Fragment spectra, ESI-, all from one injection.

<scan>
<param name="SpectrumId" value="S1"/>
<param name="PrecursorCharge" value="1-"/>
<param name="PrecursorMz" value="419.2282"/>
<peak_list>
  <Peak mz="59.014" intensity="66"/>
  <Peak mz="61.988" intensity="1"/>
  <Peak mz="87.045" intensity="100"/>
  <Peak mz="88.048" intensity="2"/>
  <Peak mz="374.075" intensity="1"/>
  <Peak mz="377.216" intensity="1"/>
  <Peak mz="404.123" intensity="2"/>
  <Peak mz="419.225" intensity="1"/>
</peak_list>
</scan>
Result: Composition C20H35O9-; not identified further. Energy setting: 27.5.
Peak assignments: m/z 419.225 precursor | m/z 87.045 C4H7O2- | m/z 59.014 C2H3O2-

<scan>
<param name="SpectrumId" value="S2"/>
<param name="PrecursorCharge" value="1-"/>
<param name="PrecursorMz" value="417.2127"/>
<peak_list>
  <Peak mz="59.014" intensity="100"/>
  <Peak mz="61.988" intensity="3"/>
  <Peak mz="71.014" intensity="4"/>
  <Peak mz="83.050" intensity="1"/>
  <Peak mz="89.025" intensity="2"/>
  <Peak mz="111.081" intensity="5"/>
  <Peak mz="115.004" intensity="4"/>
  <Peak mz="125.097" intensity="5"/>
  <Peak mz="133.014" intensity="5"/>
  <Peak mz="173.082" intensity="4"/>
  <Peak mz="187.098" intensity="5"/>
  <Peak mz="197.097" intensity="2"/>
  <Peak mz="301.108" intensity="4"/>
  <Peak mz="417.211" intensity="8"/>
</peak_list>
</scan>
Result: Composition C20H33O9-; not identified further. Energy setting: 27.5.
Peak assignments: m/z 417.211 precursor | m/z 187.098 C9H15O4- | m/z 173.082 C8H13O4- | m/z 133.014 C4H5O5- | m/z 125.097 C8H13O- | m/z 115.004 C4H3O4- | m/z 111.081 C7H11O- | m/z 59.014 C2H3O2-

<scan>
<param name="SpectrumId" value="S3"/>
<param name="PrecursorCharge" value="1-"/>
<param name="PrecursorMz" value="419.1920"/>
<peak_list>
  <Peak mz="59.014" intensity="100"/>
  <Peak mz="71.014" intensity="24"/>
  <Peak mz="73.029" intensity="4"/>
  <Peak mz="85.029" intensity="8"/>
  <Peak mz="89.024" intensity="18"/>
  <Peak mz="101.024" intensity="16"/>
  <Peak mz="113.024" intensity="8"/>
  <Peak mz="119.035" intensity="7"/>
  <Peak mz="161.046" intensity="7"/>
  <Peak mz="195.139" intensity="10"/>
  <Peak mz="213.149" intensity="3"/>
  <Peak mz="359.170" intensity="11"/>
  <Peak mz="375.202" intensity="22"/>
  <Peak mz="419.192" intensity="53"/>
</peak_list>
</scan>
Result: Composition C19H31O10-; not identified further. Energy setting: 27.5.
Peak assignments: m/z 419.192 precursor | m/z 195.139 C12H19O2- | m/z 161.046 C6H9O5- | m/z 119.035 C4H7O4- | m/z 113.024 C5H5O3- | m/z 101.024 C4H5O3- | m/z 89.024 C3H5O3- | m/z 85.029 C4H5O2- | m/z 71.014 C3H3O2- | m/z 59.014 C2H3O2-

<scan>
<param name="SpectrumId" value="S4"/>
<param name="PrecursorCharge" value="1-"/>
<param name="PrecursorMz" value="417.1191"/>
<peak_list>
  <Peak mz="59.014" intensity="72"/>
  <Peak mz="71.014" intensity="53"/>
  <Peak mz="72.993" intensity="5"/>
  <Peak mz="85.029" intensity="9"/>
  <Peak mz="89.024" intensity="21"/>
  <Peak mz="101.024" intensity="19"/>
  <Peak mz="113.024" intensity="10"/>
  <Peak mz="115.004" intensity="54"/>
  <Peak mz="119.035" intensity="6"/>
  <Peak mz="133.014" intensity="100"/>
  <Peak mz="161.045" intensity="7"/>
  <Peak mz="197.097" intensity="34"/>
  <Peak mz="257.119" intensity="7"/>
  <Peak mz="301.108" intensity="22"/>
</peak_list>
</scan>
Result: Tentative composition C21H21O9-. Energy setting: 27.5.
Peak assignments: m/z 301.108 C17H17O5- | m/z 257.119 C16H17O3- | m/z 197.097 C14H13O- | m/z 161.045 C6H9O5- | m/z 133.014 C4H5O5- | m/z 119.035 C4H7O4- | m/z 115.004 C4H3O4- | m/z 113.024 C5H5O3- | m/z 101.024 C4H5O3- | m/z 89.024 C3H5O3- | m/z 85.029 C4H5O2- | m/z 72.993 C2HO3- | m/z 71.014 C3H3O2- | m/z 59.014 C2H3O2-

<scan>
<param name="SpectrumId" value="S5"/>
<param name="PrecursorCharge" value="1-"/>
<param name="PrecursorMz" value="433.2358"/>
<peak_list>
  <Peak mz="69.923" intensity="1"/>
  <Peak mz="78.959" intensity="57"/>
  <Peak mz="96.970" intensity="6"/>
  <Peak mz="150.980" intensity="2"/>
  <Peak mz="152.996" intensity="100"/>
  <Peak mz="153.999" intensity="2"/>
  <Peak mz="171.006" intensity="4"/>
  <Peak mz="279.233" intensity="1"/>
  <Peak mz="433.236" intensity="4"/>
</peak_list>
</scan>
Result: Likely formula C21H39O7P ([M-H]-, ion C21H38O7P-). Class: Glycerophospholipids. Energy setting: 27.5.
Peak assignments: m/z 433.236 precursor | m/z 152.996 C3H6O5P- | m/z 96.970 H2O4P- | m/z 78.959 O3P-

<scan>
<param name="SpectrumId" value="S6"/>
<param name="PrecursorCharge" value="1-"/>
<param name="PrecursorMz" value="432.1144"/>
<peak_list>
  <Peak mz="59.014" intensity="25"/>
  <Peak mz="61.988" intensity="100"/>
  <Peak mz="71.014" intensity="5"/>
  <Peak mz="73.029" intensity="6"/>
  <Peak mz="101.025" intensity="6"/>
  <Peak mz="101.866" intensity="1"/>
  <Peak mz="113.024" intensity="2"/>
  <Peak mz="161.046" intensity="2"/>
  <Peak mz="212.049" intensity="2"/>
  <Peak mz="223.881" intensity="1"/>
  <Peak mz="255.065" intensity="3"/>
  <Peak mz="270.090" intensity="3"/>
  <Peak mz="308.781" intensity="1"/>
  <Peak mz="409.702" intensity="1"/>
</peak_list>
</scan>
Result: Level 4: C17H22NO12-. Energy setting: 27.5.
Peak assignments: m/z 101.025 C4H5O3- | m/z 73.029 C3H5O2- | m/z 71.014 C3H3O2- | m/z 59.014 C2H3O2-

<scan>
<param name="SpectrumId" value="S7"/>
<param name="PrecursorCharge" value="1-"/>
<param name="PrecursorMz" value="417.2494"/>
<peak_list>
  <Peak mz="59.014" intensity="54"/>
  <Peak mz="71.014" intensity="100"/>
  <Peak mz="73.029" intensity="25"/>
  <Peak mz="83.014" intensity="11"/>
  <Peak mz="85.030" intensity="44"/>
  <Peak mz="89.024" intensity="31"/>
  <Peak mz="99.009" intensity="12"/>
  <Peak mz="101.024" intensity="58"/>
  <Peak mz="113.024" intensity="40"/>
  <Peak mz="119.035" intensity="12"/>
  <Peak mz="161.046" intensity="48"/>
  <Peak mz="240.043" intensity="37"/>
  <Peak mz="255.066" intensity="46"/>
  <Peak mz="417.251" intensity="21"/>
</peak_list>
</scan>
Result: Likely formula C21H38O8 ([M-H]-, ion C21H37O8-). Class: Prenol lipids. Energy setting: 27.5.
Peak assignments: m/z 417.251 precursor | m/z 161.046 C6H9O5- | m/z 119.035 C4H7O4- | m/z 113.024 C5H5O3- | m/z 101.024 C4H5O3- | m/z 99.009 C4H3O3- | m/z 89.024 C3H5O3- | m/z 85.030 C4H5O2- | m/z 83.014 C4H3O2- | m/z 73.029 C3H5O2- | m/z 71.014 C3H3O2- | m/z 59.014 C2H3O2-

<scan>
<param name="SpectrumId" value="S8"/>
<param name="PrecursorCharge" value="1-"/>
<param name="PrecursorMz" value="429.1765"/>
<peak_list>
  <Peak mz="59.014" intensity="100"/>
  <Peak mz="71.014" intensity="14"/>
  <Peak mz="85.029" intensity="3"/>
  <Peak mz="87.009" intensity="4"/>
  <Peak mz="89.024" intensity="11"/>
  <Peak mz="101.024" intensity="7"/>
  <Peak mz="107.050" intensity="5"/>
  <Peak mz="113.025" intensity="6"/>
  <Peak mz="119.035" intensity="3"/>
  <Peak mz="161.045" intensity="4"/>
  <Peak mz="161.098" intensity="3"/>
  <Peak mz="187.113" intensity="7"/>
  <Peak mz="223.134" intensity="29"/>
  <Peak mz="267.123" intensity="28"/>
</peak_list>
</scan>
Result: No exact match. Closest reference: 12:4+3O fatty acyl hexoside, O=C(O)CC1CCC(=O)C1CC=CCCOC1OC(CO)C(O)C(O)C1O ([M-H]- 387.1661), shifted by +42.0106 (+C2H2O). So [M-H]- of C20H30O10. The formula is firmer than the structure. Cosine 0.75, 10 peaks. Energy setting: 27.5.
Peak assignments: m/z 161.045 C6H9O5- | m/z 119.035 C4H7O4- | m/z 113.025 C5H5O3- | m/z 101.024 C4H5O3- | m/z 89.024 C3H5O3- | m/z 87.009 C3H3O3- | m/z 85.029 C4H5O2- | m/z 71.014 C3H3O2- | m/z 59.014 C2H3O2-

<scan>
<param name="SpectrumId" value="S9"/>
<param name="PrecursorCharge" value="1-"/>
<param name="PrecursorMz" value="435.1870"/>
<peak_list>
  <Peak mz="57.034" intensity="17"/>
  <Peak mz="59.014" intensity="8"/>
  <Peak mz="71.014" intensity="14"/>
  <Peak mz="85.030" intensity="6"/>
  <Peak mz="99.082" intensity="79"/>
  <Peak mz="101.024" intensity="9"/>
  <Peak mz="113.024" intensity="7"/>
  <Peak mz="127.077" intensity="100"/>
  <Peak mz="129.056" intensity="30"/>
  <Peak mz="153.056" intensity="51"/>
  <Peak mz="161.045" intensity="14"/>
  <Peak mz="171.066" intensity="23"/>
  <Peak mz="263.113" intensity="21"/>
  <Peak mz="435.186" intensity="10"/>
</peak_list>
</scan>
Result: Composition C19H31O11-; not identified further. Energy setting: 27.5.
Peak assignments: m/z 435.186 precursor | m/z 171.066 C8H11O4- | m/z 161.045 C6H9O5- | m/z 153.056 C8H9O3- | m/z 129.056 C6H9O3- | m/z 127.077 C7H11O2- | m/z 113.024 C5H5O3- | m/z 101.024 C4H5O3- | m/z 99.082 C6H11O- | m/z 85.030 C4H5O2- | m/z 71.014 C3H3O2- | m/z 59.014 C2H3O2- | m/z 57.034 C3H5O-

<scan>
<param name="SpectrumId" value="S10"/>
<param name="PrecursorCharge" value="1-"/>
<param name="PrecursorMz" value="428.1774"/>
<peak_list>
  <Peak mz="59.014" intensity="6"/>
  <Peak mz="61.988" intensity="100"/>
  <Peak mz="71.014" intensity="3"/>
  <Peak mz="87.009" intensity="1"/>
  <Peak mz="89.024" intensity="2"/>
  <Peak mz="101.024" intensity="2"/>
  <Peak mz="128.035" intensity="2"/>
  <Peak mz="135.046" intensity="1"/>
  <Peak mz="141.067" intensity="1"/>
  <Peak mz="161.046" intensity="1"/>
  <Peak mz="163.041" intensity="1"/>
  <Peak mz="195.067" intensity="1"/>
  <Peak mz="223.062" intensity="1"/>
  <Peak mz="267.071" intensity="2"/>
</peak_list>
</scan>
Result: Precursor ion composition C16H30NO12-; no structure assigned. Energy setting: 27.5.
Peak assignments: m/z 59.014 C2H3O2-

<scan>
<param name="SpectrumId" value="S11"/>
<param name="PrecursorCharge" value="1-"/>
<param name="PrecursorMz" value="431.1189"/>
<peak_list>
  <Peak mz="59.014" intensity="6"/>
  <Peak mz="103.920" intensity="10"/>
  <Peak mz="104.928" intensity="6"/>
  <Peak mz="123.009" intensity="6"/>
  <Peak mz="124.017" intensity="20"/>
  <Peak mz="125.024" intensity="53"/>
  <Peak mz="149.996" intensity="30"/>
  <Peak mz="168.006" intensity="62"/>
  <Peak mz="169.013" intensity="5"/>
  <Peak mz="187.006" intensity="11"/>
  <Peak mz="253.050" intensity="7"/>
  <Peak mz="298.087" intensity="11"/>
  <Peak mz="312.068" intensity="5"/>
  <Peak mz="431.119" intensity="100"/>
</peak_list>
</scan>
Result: Likely formula C18H24O12 ([M-H]-, ion C18H23O12-). Energy setting: 27.5.
Peak assignments: m/z 431.119 precursor | m/z 168.006 C7H4O5-• | m/z 125.024 C6H5O3- | m/z 124.017 C6H4O3-• | m/z 59.014 C2H3O2-

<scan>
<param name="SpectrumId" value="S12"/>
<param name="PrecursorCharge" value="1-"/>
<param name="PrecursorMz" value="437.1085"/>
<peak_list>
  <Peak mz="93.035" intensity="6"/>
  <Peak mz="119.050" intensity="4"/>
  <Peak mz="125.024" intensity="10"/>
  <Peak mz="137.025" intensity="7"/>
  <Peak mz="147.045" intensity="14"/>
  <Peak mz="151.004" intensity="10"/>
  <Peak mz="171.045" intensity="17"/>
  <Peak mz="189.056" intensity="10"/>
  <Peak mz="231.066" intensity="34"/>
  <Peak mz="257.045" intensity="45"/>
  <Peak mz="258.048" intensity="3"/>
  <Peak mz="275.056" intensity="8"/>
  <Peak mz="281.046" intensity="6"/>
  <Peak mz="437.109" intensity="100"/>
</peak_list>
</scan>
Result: Likely formula C20H22O11 ([M-H]-, ion C20H21O11-). Energy setting: 27.5.
Peak assignments: m/z 437.109 precursor | m/z 257.045 C14H9O5- | m/z 189.056 C11H9O3- | m/z 171.045 C11H7O2- | m/z 147.045 C9H7O2- | m/z 137.025 C7H5O3- | m/z 125.024 C6H5O3- | m/z 119.050 C8H7O- | m/z 93.035 C6H5O-

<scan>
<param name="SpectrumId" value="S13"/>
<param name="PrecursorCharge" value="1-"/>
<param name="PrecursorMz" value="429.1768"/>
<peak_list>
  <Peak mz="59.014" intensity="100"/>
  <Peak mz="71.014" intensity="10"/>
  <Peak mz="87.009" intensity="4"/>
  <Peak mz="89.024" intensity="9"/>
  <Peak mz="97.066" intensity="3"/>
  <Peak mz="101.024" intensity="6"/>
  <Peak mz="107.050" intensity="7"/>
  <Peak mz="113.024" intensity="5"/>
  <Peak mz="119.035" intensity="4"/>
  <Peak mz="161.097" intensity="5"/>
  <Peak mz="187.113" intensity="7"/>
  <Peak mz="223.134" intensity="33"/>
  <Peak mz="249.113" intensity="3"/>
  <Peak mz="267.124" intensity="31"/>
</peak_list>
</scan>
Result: Likely formula C20H30O10 ([M-H]-, ion C20H29O10-). Energy setting: 27.5.
Peak assignments: m/z 267.124 C14H19O5- | m/z 223.134 C13H19O3- | m/z 187.113 C13H15O- | m/z 161.097 C11H13O- | m/z 113.024 C5H5O3- | m/z 107.050 C7H7O- | m/z 101.024 C4H5O3- | m/z 89.024 C3H5O3- | m/z 87.009 C3H3O3- | m/z 71.014 C3H3O2- | m/z 59.014 C2H3O2-

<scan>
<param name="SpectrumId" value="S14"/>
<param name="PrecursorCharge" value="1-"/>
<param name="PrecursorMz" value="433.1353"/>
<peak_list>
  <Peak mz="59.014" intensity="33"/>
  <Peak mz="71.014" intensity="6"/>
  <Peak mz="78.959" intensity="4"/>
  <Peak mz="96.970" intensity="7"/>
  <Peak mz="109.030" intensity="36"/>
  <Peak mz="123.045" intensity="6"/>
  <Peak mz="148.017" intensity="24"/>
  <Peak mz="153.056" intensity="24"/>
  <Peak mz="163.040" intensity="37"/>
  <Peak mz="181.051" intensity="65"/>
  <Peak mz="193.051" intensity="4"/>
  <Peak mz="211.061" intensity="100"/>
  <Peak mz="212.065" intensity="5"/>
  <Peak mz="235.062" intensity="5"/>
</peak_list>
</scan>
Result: Composition C18H25O12-; not identified further. Energy setting: 27.5.
Peak assignments: m/z 235.062 C12H11O5- | m/z 211.061 C10H11O5- | m/z 181.051 C9H9O4- | m/z 163.040 C9H7O3- | m/z 153.056 C8H9O3- | m/z 123.045 C7H7O2- | m/z 109.030 C6H5O2- | m/z 71.014 C3H3O2- | m/z 59.014 C2H3O2-

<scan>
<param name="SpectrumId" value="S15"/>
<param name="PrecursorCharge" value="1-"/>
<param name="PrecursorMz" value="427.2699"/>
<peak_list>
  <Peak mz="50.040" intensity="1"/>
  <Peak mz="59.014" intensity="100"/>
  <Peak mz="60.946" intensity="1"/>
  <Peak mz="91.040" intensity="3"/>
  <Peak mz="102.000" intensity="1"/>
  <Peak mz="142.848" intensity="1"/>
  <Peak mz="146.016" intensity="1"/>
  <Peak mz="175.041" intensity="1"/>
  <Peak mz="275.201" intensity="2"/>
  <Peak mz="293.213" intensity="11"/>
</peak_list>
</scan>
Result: Composition C23H39O7-; not identified further. Energy setting: 27.5.
Peak assignments: m/z 293.213 C18H29O3- | m/z 59.014 C2H3O2-

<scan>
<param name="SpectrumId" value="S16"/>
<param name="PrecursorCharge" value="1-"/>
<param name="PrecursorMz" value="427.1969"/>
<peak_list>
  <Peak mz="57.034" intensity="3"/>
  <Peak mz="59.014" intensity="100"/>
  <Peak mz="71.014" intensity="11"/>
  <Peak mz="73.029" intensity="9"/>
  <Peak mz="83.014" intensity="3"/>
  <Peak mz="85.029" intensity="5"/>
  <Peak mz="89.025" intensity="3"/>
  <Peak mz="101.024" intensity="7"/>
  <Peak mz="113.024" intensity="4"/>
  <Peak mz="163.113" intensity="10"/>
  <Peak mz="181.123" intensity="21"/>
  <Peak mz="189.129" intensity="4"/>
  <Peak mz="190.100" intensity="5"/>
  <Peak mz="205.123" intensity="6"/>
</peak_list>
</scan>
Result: Likely formula C21H32O9 ([M-H]-, ion C21H31O9-). Energy setting: 27.5.
Peak assignments: m/z 205.123 C13H17O2- | m/z 181.123 C11H17O2- | m/z 163.113 C11H15O- | m/z 113.024 C5H5O3- | m/z 101.024 C4H5O3- | m/z 85.029 C4H5O2- | m/z 73.029 C3H5O2- | m/z 71.014 C3H3O2- | m/z 59.014 C2H3O2-

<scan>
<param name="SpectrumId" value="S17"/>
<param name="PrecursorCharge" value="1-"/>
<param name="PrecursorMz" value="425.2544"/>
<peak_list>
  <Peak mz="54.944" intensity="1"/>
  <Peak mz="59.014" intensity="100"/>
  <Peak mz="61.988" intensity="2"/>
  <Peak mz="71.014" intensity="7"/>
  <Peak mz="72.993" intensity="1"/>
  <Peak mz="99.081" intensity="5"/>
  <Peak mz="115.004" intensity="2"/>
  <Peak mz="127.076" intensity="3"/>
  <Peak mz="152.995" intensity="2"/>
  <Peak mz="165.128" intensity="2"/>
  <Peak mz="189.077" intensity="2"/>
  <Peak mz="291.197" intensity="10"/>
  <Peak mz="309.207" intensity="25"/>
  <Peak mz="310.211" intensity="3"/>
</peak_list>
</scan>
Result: Composition C23H37O7-; not identified further. Energy setting: 27.5.
Peak assignments: m/z 309.207 C18H29O4- | m/z 99.081 C6H11O- | m/z 71.014 C3H3O2- | m/z 59.014 C2H3O2-

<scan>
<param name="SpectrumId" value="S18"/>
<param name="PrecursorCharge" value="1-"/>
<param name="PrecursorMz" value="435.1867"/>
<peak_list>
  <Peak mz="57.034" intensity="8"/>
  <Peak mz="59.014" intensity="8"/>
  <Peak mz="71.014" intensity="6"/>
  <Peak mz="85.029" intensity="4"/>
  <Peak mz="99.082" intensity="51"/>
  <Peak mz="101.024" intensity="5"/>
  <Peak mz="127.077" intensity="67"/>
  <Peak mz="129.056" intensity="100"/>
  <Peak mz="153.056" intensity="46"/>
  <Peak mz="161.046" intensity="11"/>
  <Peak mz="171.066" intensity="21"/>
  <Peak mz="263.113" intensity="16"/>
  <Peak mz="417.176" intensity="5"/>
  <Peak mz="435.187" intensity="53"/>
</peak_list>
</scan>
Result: Likely formula C19H32O11 ([M-H]-, ion C19H31O11-). Energy setting: 27.5.
Peak assignments: m/z 435.187 precursor | m/z 171.066 C8H11O4- | m/z 161.046 C6H9O5- | m/z 153.056 C8H9O3- | m/z 129.056 C6H9O3- | m/z 127.077 C7H11O2- | m/z 101.024 C4H5O3- | m/z 99.082 C6H11O- | m/z 85.029 C4H5O2- | m/z 71.014 C3H3O2- | m/z 59.014 C2H3O2- | m/z 57.034 C3H5O-

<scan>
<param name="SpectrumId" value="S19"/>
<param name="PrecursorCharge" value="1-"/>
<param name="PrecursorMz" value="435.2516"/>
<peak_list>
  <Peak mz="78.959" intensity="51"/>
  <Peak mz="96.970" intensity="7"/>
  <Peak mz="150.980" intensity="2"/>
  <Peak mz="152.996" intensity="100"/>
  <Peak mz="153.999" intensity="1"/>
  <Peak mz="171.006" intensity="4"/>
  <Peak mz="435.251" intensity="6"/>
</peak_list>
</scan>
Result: Likely formula C21H41O7P ([M-H]-, ion C21H40O7P-). Energy setting: 27.5.
Peak assignments: m/z 435.251 precursor | m/z 171.006 C3H8O6P- | m/z 152.996 C3H6O5P- | m/z 96.970 H2O4P- | m/z 78.959 O3P-

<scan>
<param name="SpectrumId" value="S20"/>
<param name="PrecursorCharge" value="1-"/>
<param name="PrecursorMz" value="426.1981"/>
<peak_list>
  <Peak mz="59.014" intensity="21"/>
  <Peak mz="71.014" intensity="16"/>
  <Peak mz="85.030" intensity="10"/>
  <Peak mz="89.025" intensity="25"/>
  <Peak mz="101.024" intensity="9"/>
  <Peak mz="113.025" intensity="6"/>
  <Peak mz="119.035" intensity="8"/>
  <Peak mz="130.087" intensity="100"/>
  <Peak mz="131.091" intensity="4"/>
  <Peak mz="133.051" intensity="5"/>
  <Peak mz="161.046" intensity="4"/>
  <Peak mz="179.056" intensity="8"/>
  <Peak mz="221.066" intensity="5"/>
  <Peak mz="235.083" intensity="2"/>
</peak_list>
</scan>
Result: Tentative composition C17H32NO11-. Energy setting: 27.5.
Peak assignments: m/z 179.056 C6H11O6- | m/z 133.051 C5H9O4- | m/z 130.087 C6H12NO2- | m/z 119.035 C4H7O4- | m/z 113.025 C5H5O3- | m/z 101.024 C4H5O3- | m/z 89.025 C3H5O3- | m/z 85.030 C4H5O2- | m/z 71.014 C3H3O2- | m/z 59.014 C2H3O2-

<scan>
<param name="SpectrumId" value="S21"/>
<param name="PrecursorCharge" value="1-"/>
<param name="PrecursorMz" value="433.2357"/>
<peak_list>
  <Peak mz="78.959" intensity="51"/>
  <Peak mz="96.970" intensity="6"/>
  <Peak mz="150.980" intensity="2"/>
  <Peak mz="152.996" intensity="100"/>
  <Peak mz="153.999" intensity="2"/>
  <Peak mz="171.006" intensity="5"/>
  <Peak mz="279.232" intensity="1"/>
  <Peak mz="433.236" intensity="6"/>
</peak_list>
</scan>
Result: Likely formula C21H39O7P ([M-H]-, ion C21H38O7P-). Energy setting: 27.5.
Peak assignments: m/z 433.236 precursor | m/z 171.006 C3H8O6P- | m/z 152.996 C3H6O5P- | m/z 96.970 H2O4P- | m/z 78.959 O3P-

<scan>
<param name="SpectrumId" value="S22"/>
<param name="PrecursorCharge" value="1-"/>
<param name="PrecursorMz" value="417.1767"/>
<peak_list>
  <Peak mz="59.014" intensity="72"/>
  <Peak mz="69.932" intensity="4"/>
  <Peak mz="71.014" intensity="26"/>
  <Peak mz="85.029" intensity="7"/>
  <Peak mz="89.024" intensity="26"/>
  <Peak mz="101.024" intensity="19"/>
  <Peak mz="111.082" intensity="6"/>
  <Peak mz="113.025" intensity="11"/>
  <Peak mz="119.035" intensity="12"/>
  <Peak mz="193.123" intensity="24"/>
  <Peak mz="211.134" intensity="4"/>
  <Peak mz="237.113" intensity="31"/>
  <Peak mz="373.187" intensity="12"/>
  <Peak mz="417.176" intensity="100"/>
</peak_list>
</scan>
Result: Likely formula C19H30O10 ([M-H]-, ion C19H29O10-). Energy setting: 27.5.
Peak assignments: m/z 417.176 precursor | m/z 373.187 C18H29O8- | m/z 237.113 C13H17O4- | m/z 211.134 C12H19O3- | m/z 193.123 C12H17O2- | m/z 119.035 C4H7O4- | m/z 113.025 C5H5O3- | m/z 111.082 C7H11O- | m/z 101.024 C4H5O3- | m/z 89.024 C3H5O3- | m/z 85.029 C4H5O2- | m/z 71.014 C3H3O2- | m/z 59.014 C2H3O2-

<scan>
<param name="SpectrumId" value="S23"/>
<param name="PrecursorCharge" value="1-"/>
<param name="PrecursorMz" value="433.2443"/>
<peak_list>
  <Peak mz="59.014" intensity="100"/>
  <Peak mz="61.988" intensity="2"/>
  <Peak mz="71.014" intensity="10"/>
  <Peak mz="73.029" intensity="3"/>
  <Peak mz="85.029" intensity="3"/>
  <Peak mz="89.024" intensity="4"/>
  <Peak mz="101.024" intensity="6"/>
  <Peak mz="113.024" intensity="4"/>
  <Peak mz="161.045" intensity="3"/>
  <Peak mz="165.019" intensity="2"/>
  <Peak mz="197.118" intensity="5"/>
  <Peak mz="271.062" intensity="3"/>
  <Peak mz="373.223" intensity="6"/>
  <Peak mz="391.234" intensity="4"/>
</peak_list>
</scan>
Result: Composition C21H37O9-; not identified further. Energy setting: 27.5.
Peak assignments: m/z 197.118 C11H17O3- | m/z 113.024 C5H5O3- | m/z 101.024 C4H5O3- | m/z 89.024 C3H5O3- | m/z 71.014 C3H3O2- | m/z 59.014 C2H3O2-

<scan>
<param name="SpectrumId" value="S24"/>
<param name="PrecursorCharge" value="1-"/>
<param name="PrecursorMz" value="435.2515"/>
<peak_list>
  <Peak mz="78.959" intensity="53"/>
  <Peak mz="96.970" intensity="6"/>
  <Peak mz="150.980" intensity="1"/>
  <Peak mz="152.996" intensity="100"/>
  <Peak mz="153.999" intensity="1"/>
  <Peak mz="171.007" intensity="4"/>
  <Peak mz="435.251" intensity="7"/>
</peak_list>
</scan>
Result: Likely formula C21H41O7P ([M-H]-, ion C21H40O7P-). Class: Glycerophospholipids. Energy setting: 27.5.
Peak assignments: m/z 435.251 precursor | m/z 171.007 C3H8O6P- | m/z 152.996 C3H6O5P- | m/z 96.970 H2O4P- | m/z 78.959 O3P-

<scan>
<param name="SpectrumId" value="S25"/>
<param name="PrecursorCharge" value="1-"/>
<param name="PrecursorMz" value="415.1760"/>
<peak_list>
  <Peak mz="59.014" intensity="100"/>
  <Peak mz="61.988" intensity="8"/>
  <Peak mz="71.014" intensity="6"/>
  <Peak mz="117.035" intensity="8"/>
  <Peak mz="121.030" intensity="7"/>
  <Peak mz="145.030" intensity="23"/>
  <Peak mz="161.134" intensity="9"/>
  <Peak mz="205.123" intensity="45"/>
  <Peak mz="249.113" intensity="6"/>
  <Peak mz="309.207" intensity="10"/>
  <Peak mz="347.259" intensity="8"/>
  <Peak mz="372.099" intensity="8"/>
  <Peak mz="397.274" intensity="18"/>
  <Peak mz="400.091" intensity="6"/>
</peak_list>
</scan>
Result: Composition C23H27O7-; not identified further. Energy setting: 27.5.
Peak assignments: m/z 205.123 C13H17O2- | m/z 161.134 C12H17- | m/z 145.030 C9H5O2- | m/z 121.030 C7H5O2- | m/z 117.035 C8H5O- | m/z 71.014 C3H3O2- | m/z 59.014 C2H3O2-

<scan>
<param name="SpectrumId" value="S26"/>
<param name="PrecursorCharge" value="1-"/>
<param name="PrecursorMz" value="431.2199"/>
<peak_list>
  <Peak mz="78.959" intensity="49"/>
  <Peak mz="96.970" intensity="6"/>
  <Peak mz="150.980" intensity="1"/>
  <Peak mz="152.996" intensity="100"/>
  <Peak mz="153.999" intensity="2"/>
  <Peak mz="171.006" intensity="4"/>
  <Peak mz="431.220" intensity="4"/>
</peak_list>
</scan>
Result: [M-H]- of LPA 18:3, C21H37O7P. Energy setting: 27.5.
Peak assignments: m/z 431.220 precursor | m/z 171.006 C3H8O6P- | m/z 152.996 C3H6O5P- | m/z 96.970 H2O4P- | m/z 78.959 O3P-

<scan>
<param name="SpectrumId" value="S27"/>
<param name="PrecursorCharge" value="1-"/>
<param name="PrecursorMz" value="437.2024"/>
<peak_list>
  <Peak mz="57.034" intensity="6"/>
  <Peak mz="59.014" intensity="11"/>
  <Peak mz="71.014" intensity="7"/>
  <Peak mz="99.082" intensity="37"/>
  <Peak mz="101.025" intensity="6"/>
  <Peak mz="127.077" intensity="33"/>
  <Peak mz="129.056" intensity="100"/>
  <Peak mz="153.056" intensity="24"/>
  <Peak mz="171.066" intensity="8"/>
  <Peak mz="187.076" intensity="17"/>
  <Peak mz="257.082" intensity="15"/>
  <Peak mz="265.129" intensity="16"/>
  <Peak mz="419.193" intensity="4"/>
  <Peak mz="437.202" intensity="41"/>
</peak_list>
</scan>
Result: Composition C19H33O11-; not identified further. Energy setting: 27.5.
Peak assignments: m/z 437.202 precursor | m/z 419.193 C19H31O10- | m/z 265.129 C11H21O7- | m/z 187.076 C12H11O2- | m/z 171.066 C8H11O4- | m/z 153.056 C8H9O3- | m/z 129.056 C6H9O3- | m/z 127.077 C7H11O2- | m/z 101.025 C4H5O3- | m/z 99.082 C6H11O- | m/z 71.014 C3H3O2- | m/z 59.014 C2H3O2- | m/z 57.034 C3H5O-

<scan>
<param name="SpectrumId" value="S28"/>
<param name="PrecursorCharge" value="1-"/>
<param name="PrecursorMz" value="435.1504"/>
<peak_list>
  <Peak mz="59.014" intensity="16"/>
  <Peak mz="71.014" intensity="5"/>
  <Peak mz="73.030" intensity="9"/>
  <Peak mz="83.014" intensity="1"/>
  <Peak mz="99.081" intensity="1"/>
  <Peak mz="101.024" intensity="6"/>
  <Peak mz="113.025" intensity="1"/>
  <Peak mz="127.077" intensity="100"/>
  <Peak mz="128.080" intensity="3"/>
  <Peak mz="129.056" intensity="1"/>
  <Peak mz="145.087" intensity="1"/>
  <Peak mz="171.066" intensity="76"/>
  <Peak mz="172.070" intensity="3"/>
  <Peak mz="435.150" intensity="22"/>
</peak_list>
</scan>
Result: Composition C18H27O12-; not identified further. Energy setting: 27.5.
Peak assignments: m/z 435.150 precursor | m/z 171.066 C8H11O4- | m/z 127.077 C7H11O2- | m/z 101.024 C4H5O3- | m/z 73.030 C3H5O2- | m/z 71.014 C3H3O2- | m/z 59.014 C2H3O2-

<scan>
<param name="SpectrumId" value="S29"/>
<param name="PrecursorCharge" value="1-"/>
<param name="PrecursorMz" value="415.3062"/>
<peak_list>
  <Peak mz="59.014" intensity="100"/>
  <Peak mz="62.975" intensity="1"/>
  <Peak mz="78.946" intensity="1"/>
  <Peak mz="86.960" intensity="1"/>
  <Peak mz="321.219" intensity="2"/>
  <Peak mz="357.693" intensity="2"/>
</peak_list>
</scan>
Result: Composition C23H43O6-; not identified further. Energy setting: 27.5.
Peak assignments: m/z 59.014 C2H3O2-

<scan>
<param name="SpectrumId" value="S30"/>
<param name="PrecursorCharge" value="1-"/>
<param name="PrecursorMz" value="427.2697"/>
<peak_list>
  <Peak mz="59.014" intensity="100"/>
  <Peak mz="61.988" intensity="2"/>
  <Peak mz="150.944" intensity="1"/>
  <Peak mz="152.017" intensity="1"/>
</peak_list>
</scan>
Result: Composition C23H39O7-; not identified further. Energy setting: 27.5.
Peak assignments: m/z 59.014 C2H3O2-

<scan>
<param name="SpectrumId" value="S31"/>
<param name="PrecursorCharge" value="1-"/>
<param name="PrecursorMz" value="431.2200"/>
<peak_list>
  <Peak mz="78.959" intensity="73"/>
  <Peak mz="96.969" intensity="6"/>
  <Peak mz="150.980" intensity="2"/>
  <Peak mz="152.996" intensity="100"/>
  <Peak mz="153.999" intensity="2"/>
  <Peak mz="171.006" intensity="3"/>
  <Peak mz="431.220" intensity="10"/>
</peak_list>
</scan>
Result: [M-H]- of LPA 18:3, C21H37O7P. Energy setting: 27.5.
Peak assignments: m/z 431.220 precursor | m/z 152.996 C3H6O5P- | m/z 96.969 H2O4P- | m/z 78.959 O3P-

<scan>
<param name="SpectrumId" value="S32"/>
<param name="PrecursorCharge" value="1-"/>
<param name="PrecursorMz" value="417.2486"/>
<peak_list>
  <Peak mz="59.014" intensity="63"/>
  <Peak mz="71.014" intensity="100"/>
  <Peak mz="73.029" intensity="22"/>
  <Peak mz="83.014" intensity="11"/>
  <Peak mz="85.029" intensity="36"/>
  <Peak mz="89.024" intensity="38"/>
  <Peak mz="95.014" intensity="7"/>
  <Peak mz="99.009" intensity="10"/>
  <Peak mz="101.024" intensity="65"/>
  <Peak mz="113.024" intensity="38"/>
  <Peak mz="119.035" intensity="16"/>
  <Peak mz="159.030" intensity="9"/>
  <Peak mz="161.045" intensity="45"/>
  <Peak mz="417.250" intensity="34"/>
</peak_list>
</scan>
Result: Likely formula C21H38O8 ([M-H]-, ion C21H37O8-). Energy setting: 27.5.
Peak assignments: m/z 417.250 precursor | m/z 161.045 C6H9O5- | m/z 159.030 C6H7O5- | m/z 119.035 C4H7O4- | m/z 113.024 C5H5O3- | m/z 101.024 C4H5O3- | m/z 99.009 C4H3O3- | m/z 95.014 C5H3O2- | m/z 89.024 C3H5O3- | m/z 85.029 C4H5O2- | m/z 83.014 C4H3O2- | m/z 73.029 C3H5O2- | m/z 71.014 C3H3O2- | m/z 59.014 C2H3O2-

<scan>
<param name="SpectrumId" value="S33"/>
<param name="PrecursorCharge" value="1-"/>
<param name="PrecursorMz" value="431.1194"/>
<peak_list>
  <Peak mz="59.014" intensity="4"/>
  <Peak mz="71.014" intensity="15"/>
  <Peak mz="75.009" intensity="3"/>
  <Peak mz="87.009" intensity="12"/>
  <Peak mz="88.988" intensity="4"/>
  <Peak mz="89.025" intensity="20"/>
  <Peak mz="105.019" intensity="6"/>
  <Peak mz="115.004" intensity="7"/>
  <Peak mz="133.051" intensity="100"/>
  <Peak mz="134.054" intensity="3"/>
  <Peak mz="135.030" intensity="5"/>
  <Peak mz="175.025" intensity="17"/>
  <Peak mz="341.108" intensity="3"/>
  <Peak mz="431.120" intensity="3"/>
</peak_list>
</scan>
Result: Tentative composition C18H23O12-. Energy setting: 27.5.
Peak assignments: m/z 431.120 precursor | m/z 175.025 C6H7O6- | m/z 135.030 C4H7O5- | m/z 133.051 C5H9O4- | m/z 115.004 C4H3O4- | m/z 105.019 C3H5O4- | m/z 89.025 C3H5O3- | m/z 87.009 C3H3O3- | m/z 71.014 C3H3O2- | m/z 59.014 C2H3O2-

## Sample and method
Study organism: Bletilla striata
MS platform: Q Exactive
Study: Reference metabolome of Bletilla striata, several tissues, redundant spectra removed
